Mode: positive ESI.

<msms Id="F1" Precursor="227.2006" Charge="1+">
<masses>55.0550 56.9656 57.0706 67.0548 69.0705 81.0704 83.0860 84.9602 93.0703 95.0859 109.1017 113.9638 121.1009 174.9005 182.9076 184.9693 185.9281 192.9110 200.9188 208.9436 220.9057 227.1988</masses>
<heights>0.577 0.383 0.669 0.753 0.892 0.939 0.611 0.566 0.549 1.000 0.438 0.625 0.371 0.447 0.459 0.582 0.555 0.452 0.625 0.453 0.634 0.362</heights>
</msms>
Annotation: Likely formula C14H26O2 ([M+H]+, ion C14H27O2+). (p = 0.95). tR 29 s.
Peaks:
- 55.0550 C4H7+
- 57.0706 C4H9+
- 67.0548 C5H7+
- 69.0705 C5H9+
- 81.0704 C6H9+
- 83.0860 C6H11+
- 93.0703 C7H9+
- 95.0859 C7H11+
- 109.1017 C8H13+
- 121.1009 C9H13+
- 227.1988 C14H27O2+ precursor

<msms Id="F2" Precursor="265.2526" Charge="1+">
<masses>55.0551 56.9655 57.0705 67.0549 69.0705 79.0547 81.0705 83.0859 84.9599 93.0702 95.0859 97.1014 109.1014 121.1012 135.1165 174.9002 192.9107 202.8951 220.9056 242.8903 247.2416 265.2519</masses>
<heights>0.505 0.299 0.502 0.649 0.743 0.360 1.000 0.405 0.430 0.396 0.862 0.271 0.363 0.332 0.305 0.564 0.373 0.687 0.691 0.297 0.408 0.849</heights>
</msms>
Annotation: Ion formula C18H33O+; adduct and structure open. Class: Fatty Acyls. (p = 1.00). tR 30 s.
Peaks:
- 55.0551 C4H7+
- 57.0705 C4H9+
- 67.0549 C5H7+
- 69.0705 C5H9+
- 79.0547 C6H7+
- 81.0705 C6H9+
- 83.0859 C6H11+
- 93.0702 C7H9+
- 95.0859 C7H11+
- 97.1014 C7H13+
- 109.1014 C8H13+
- 121.1012 C9H13+
- 135.1165 C10H15+
- 265.2519 C18H33O+ precursor

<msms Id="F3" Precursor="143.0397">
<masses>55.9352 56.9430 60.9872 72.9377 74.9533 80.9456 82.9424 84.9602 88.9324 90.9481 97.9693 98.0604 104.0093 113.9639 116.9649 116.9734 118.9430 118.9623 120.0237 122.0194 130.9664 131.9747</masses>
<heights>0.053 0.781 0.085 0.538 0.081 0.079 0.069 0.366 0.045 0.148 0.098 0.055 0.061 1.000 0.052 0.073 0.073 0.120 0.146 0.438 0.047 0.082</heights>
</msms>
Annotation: No confident match or formula. tR 43 s.

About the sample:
Source: Mus musculus
Acquired on: Q Exactive
Preparation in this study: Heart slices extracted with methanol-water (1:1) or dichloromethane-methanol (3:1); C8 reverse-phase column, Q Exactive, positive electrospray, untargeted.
This injection: latitude and longitude as deposited: 35.19 N, 97.44 W; method: C8 column, positive mode, Q Exactive; material: heart slices; extract: methanol-water (1:1)
Title: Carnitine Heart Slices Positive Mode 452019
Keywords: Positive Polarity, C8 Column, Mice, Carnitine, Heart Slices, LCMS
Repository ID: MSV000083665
